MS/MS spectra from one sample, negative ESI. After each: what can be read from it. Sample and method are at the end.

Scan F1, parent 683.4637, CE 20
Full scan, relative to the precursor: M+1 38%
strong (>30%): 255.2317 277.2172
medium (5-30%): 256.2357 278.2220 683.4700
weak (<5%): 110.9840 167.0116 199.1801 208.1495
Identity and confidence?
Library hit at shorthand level: *OCC(COP(=O)(O)OC)O* with * = 2 chains, 34:3 in total | C38H69O8P | [M-H]-. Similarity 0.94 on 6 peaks. Elutes at 235 s.
Peak assignments: m/z 110.9840 CH4O4P-; m/z 167.0116 C4H8O5P-; m/z 255.2317 C16H31O2-; m/z 277.2172 C18H29O2-; m/z 683.4700 C38H68O8P- precursor

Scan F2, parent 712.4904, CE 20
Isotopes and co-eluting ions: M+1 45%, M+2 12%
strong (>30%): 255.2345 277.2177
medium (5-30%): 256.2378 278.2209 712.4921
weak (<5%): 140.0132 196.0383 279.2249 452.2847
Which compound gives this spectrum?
PE 16:0_18:3, C39H72NO8P, [M-H]-; phosphatidylethanolamine by its class-specific fragments. Chain lengths come from the fragments; sn-positions and double-bond positions are open. Elutes at 238 s.
Peak assignments: m/z 255.2345 C16H31O2-; m/z 277.2177 C18H29O2-; m/z 712.4921 C39H71NO8P- precursor

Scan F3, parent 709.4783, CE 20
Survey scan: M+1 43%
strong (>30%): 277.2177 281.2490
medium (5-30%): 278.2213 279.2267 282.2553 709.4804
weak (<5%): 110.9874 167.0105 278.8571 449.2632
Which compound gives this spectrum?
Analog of *OCC(COP(=O)(O)OC)O* with * = 2 chains, 34:3 in total; mass difference +26.0157, +C2H2. Formula C40H71O8P, [M-H]-. Reads as C2H2 more (two carbons and a double bond). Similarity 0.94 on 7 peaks. Elutes at 233 s.
Peak assignments: m/z 167.0105 C4H8O5P-; m/z 277.2177 C18H29O2-; m/z 281.2490 C18H33O2-; m/z 709.4804 C40H70O8P- precursor

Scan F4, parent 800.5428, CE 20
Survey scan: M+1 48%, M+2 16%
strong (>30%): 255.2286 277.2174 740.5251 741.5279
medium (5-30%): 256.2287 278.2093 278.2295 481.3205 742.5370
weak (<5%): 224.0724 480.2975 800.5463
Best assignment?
Ion C43H79NO10P-, likely [M+HCOO]- of C42H78NO8P; structure open. Likely class: Glycerophospholipids. Confidence 0.97. Elutes at 243 s.
Peak assignments: m/z 256.2287 C15H30NO2-; m/z 277.2174 C18H29O2-; m/z 481.3205 C27H45O7-; m/z 740.5251 C41H75NO8P-; m/z 742.5370 C41H77NO8P-; m/z 800.5463 C43H79NO10P- precursor

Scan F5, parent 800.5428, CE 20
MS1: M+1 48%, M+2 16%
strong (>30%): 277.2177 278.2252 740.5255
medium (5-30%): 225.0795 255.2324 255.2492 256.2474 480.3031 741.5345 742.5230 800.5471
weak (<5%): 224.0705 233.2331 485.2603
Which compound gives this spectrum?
phosphatidylcholine; PC 16:0_18:3; C42H78NO8P; [M+HCOO]-. Double-bond positions are not determined. Elutes at 242 s.
Peak assignments: m/z 255.2324 C16H31O2-; m/z 277.2177 C18H29O2-; m/z 740.5255 C41H75NO8P-; m/z 800.5471 C43H79NO10P- precursor

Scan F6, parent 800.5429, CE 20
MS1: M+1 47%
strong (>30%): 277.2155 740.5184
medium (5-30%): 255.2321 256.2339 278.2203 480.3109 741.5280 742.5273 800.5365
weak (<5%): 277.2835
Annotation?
phosphatidylcholine; PC 16:0_18:3; C42H78NO8P; [M+HCOO]-. Elutes at 239 s.
Peak assignments: m/z 255.2321 C16H31O2-; m/z 277.2155 C18H29O2-; m/z 480.3109 C23H47NO7P-; m/z 740.5184 C41H75NO8P-; m/z 800.5365 C43H79NO10P- precursor

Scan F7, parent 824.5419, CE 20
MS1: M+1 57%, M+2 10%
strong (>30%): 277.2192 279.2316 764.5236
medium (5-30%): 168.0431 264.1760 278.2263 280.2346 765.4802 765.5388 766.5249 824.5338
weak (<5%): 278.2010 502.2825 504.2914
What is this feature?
phosphatidylcholine; PC 18:2_18:3; C44H78NO8P; [M+HCOO]-. Double-bond positions are not determined. Elutes at 233 s.
Peak assignments: m/z 168.0431 C4H11NO4P-; m/z 264.1760 C19H22N-; m/z 277.2192 C18H29O2-; m/z 279.2316 C18H31O2-; m/z 764.5236 C43H75NO8P-

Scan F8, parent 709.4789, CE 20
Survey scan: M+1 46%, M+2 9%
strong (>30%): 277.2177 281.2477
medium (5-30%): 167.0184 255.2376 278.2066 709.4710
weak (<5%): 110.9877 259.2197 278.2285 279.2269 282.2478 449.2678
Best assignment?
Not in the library, but it fragments like PE 36:4 offset by -29.0265 = -CH3N. So [M-H]- of C40H71O8P. The scaffold is a hypothesis. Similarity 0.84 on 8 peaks. Elutes at 236 s.
Peak assignments: m/z 277.2177 C18H29O2-; m/z 281.2477 C18H33O2-; m/z 449.2678 C22H42O7P-

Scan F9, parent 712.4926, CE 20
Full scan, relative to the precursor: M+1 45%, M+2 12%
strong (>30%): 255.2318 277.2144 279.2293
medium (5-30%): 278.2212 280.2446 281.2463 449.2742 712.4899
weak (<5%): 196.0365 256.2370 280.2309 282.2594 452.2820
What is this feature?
Lipid: PE 16:0_18:3 (C39H72NO8P, [M-H]-). Double-bond positions are not determined. Elutes at 243 s.
Peak assignments: m/z 255.2318 C16H31O2-; m/z 281.2463 C18H33O2-; m/z 712.4899 C39H71NO8P- precursor

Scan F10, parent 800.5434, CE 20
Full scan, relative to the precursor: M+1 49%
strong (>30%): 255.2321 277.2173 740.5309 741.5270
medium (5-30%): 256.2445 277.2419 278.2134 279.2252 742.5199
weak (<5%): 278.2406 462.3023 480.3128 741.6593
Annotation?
[M+HCOO]- of PC 16:0_18:3, C42H78NO8P (rule-based lipid annotation). Chain lengths come from the fragments; sn-positions and double-bond positions are open. Elutes at 241 s.
Peak assignments: m/z 255.2321 C16H31O2-; m/z 277.2173 C18H29O2-; m/z 278.2134 C17H28NO2-

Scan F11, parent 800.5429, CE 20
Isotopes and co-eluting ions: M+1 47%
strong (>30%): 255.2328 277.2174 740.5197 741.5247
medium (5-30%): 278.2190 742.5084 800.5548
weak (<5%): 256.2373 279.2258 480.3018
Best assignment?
Level 3: PC 16:0_18:3 | C42H78NO8P | [M+HCOO]-. Elutes at 239 s.
Peak assignments: m/z 255.2328 C16H31O2-; m/z 277.2174 C18H29O2-; m/z 740.5197 C41H75NO8P-; m/z 742.5084 C40H73NO9P-

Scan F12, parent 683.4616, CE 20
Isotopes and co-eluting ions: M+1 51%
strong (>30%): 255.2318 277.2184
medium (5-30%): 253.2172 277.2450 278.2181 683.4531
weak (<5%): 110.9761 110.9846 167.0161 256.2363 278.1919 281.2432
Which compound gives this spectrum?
Level 3: C38H69O8P | [M-H]- | *OCC(COP(=O)(O)OC)O* with * = 2 chains, 34:3 in total or isomer. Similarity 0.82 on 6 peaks. Elutes at 236 s.
Peak assignments: m/z 110.9846 CH4O4P-; m/z 255.2318 C16H31O2-; m/z 277.2184 C18H29O2-

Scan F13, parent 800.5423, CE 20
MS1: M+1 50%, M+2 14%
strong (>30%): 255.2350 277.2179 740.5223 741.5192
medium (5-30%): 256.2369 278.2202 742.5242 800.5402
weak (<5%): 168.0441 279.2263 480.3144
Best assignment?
phosphatidylcholine; PC 16:0_18:3; C42H78NO8P; [M+HCOO]-. Chain lengths come from the fragments; sn-positions and double-bond positions are open. Elutes at 237 s.
Peak assignments: m/z 255.2350 C16H31O2-; m/z 277.2179 C18H29O2-; m/z 740.5223 C41H75NO8P-; m/z 800.5402 C43H79NO10P- precursor

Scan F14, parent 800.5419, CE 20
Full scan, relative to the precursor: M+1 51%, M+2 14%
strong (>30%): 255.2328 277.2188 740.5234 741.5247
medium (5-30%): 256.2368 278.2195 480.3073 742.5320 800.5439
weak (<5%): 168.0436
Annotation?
Head-group and chain ions give phosphatidylcholine: PC 16:0_18:3, C42H78NO8P, [M+HCOO]-. Elutes at 236 s.
Peak assignments: m/z 255.2328 C16H31O2-; m/z 277.2188 C18H29O2-; m/z 480.3073 C23H47NO7P-; m/z 740.5234 C41H75NO8P-; m/z 800.5439 C43H79NO10P- precursor

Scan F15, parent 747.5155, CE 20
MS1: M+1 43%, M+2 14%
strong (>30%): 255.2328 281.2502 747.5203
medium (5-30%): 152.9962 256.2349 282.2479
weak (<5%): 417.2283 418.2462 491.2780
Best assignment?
PG 16:0_18:1, C40H77O10P, [M-H]-; phosphatidylglycerol (or its isomer BMP) by its class-specific fragments. Elutes at 242 s.
Peak assignments: m/z 152.9962 C3H6O5P-; m/z 255.2328 C16H31O2-; m/z 281.2502 C18H33O2-; m/z 747.5203 C40H76O10P- precursor

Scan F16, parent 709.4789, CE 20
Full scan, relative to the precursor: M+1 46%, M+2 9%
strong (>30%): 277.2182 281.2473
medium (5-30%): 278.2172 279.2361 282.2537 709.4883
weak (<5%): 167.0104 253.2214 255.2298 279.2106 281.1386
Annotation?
Level 3: related to PE 36:4, with -CH3N (-29.0265 Da). That gives C40H71O8P ([M-H]-). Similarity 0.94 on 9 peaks. Elutes at 236 s.
Peak assignments: m/z 167.0104 C4H8O5P-; m/z 277.2182 C18H29O2-; m/z 281.2473 C18H33O2-; m/z 709.4883 C40H70O8P- precursor

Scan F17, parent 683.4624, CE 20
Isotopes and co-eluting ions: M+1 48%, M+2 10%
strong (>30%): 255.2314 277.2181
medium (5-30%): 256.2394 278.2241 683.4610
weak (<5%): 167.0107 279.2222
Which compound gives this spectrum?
[M-H]- of *OCC(COP(=O)(O)OC)O* with * = 2 chains, 34:3 in total, C38H69O8P; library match, given at the level the spectrum supports. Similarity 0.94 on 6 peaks. Elutes at 232 s.
Peak assignments: m/z 167.0107 C4H8O5P-; m/z 255.2314 C16H31O2-; m/z 277.2181 C18H29O2-; m/z 683.4610 C38H68O8P- precursor

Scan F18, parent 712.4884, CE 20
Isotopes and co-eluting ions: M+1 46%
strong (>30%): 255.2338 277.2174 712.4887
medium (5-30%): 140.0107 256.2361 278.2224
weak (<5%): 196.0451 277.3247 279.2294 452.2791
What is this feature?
[M-H]- of PE 16:0_18:3, C39H72NO8P (rule-based lipid annotation). Chain lengths come from the fragments; sn-positions and double-bond positions are open. Elutes at 237 s.
Peak assignments: m/z 140.0107 C2H7NO4P-; m/z 255.2338 C16H31O2-; m/z 277.2174 C18H29O2-; m/z 452.2791 C21H43NO7P-; m/z 712.4887 C39H71NO8P- precursor

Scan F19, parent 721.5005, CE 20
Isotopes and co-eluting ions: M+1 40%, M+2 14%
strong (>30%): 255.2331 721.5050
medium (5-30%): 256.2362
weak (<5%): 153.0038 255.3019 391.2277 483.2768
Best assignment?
[M-H]- of PG 16:0_16:0, C38H75O10P (rule-based lipid annotation). Elutes at 238 s.
Peak assignments: m/z 255.2331 C16H31O2-; m/z 721.5050 C38H74O10P- precursor

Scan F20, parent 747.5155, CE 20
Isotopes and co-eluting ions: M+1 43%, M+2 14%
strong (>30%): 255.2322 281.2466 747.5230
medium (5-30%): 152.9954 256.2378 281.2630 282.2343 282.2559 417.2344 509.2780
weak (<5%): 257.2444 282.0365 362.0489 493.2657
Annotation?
phosphatidylglycerol (or its isomer BMP); PG 16:0_18:1; C40H77O10P; [M-H]-. Elutes at 243 s.
Peak assignments: m/z 152.9954 C3H6O5P-; m/z 255.2322 C16H31O2-; m/z 281.2466 C18H33O2-; m/z 747.5230 C40H76O10P- precursor

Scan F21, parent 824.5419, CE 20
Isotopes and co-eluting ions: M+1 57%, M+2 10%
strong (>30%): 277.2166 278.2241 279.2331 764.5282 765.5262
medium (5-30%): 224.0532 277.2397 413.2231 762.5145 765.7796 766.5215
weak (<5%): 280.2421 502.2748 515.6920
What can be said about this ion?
Lipid: PC 18:2_18:3 (C44H78NO8P, [M+HCOO]-). Elutes at 234 s.
Peak assignments: m/z 277.2166 C18H29O2-; m/z 277.2397 C15H33O4-; m/z 279.2331 C18H31O2-; m/z 413.2231 C25H34O3P-; m/z 502.2748 C21H45NO10P-

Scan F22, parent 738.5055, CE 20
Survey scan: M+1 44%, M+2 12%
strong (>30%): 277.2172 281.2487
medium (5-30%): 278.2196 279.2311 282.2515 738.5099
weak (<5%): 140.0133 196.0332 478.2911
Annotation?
phosphatidylethanolamine; PE 18:1_18:3; C41H74NO8P; [M-H]-. Elutes at 244 s.
Peak assignments: m/z 277.2172 C18H29O2-; m/z 279.2311 C18H31O2-; m/z 281.2487 C18H33O2-; m/z 738.5099 C41H73NO8P- precursor

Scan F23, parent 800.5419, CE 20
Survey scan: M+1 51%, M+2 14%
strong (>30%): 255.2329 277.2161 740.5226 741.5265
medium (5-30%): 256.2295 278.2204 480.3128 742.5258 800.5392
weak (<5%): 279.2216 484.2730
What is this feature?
Head-group and chain ions give phosphatidylcholine: PC 16:0_18:3, C42H78NO8P, [M+HCOO]-. Chain lengths come from the fragments; sn-positions and double-bond positions are open. Elutes at 235 s.
Peak assignments: m/z 255.2329 C16H31O2-; m/z 256.2295 C15H30NO2-; m/z 277.2161 C18H29O2-; m/z 480.3128 C23H47NO7P-; m/z 740.5226 C41H75NO8P-; m/z 800.5392 C43H79NO10P- precursor

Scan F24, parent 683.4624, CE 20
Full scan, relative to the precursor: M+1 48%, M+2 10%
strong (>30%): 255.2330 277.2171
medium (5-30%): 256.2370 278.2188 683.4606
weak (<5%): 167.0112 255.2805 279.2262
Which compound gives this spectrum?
Lipid *OCC(COP(=O)(O)OC)O* with * = 2 chains, 34:3 in total (C38H69O8P, [M-H]-), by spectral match. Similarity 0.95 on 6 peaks. Elutes at 233 s.
Peak assignments: m/z 167.0112 C4H8O5P-; m/z 255.2330 C16H31O2-; m/z 277.2171 C18H29O2-; m/z 683.4606 C38H68O8P- precursor

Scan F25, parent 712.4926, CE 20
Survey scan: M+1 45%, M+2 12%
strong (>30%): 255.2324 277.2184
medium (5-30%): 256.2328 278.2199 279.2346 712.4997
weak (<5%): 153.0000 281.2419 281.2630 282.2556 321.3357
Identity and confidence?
phosphatidylethanolamine; PE 16:0_18:3; C39H72NO8P; [M-H]-. Elutes at 242 s.
Peak assignments: m/z 255.2324 C16H31O2-; m/z 277.2184 C18H29O2-; m/z 279.2346 C18H31O2-; m/z 712.4997 C39H71NO8P- precursor

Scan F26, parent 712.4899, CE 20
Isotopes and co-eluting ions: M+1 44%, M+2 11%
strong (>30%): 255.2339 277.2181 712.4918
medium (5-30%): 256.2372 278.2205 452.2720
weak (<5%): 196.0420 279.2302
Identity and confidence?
Ion C39H71NO8P-, likely [M-H]- of C39H72NO8P; structure open. Likely class: Glycerophospholipids. Confidence 1.00. Elutes at 241 s.
Peak assignments: m/z 255.2339 C16H31O2-; m/z 277.2181 C18H29O2-; m/z 712.4918 C39H71NO8P- precursor

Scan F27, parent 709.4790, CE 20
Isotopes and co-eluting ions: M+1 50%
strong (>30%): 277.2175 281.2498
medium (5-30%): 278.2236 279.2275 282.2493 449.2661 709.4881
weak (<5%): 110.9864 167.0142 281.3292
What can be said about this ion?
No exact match. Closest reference: PE 36:4 ([M-H]- 738.5079), shifted by -29.0265 (-CH3N). That gives C40H71O8P ([M-H]-). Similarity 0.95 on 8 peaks. Elutes at 234 s.
Peak assignments: m/z 110.9864 CH4O4P-; m/z 277.2175 C18H29O2-; m/z 281.2498 C18H33O2-; m/z 449.2661 C22H42O7P-; m/z 709.4881 C40H70O8P- precursor

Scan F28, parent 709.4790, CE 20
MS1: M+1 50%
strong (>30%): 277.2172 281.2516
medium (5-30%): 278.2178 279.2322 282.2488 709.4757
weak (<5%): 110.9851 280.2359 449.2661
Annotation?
Ion C40H70O8P-, likely [M-H]- of C40H71O8P; structure open. Likely class: Glycerophospholipids. Confidence 0.99. Elutes at 235 s.
Peak assignments: m/z 277.2172 C18H29O2-; m/z 279.2322 C18H31O2-; m/z 449.2661 C22H42O7P-; m/z 709.4757 C40H70O8P- precursor
Possible structures for C40H71O8P [M-H]- (probability): 0.48 CCC=CCC=CCC=CCCCCCCCC(=O)OC(COC(=O)CCCCCCCC=CCCCCCCCC)COP(=O)(O)OC; 0.52 none of these

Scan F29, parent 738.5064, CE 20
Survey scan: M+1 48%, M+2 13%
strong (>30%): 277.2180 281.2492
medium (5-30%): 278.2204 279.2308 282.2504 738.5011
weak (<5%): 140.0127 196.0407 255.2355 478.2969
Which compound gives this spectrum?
Lipid: PE 18:1_18:3 (C41H74NO8P, [M-H]-). Elutes at 242 s.
Peak assignments: m/z 277.2180 C18H29O2-; m/z 279.2308 C18H31O2-; m/z 281.2492 C18H33O2-; m/z 738.5011 C41H73NO8P- precursor

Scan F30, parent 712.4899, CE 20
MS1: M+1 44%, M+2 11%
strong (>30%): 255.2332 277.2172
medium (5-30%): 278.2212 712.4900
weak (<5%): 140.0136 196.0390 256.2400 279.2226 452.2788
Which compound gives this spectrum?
[M-H]- of PE 16:0_18:3, C39H72NO8P (rule-based lipid annotation). Double-bond positions are not determined. Elutes at 240 s.
Peak assignments: m/z 255.2332 C16H31O2-; m/z 277.2172 C18H29O2-; m/z 452.2788 C21H43NO7P-; m/z 712.4900 C39H71NO8P- precursor

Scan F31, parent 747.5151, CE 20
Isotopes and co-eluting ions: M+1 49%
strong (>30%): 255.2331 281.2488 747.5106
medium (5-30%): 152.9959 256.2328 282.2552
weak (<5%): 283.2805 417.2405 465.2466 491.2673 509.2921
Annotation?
PG 16:0_18:1, C40H77O10P, [M-H]-; phosphatidylglycerol (or its isomer BMP) by its class-specific fragments. Elutes at 240 s.
Peak assignments: m/z 152.9959 C3H6O5P-; m/z 255.2331 C16H31O2-; m/z 281.2488 C18H33O2-; m/z 417.2405 C21H38O6P-; m/z 747.5106 C40H76O10P- precursor

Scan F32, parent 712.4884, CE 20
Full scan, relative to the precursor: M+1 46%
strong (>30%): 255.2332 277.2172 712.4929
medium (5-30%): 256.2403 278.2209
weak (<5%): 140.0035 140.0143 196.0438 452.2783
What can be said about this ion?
Ion C39H71NO8P-, likely [M-H]- of C39H72NO8P; structure open. Likely class: Glycerophospholipids. Confidence 1.00. Elutes at 238 s.
Peak assignments: m/z 255.2332 C16H31O2-; m/z 277.2172 C18H29O2-; m/z 452.2783 C21H43NO7P-; m/z 712.4929 C39H71NO8P- precursor

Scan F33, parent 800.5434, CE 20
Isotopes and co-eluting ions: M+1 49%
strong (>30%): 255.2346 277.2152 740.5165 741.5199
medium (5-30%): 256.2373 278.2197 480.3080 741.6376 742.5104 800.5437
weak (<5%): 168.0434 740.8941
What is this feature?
[M+HCOO]- of PC 16:0_18:3, C42H78NO8P (rule-based lipid annotation). Elutes at 240 s.
Peak assignments: m/z 255.2346 C16H31O2-; m/z 277.2152 C18H29O2-; m/z 480.3080 C23H47NO7P-; m/z 800.5437 C43H79NO10P- precursor

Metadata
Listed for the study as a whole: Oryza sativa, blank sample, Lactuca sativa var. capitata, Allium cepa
Instrument: Waters Xevo G2 Q-Tof
Sample: organism: Eutrema japonicum; tissue: leaf, stem
Data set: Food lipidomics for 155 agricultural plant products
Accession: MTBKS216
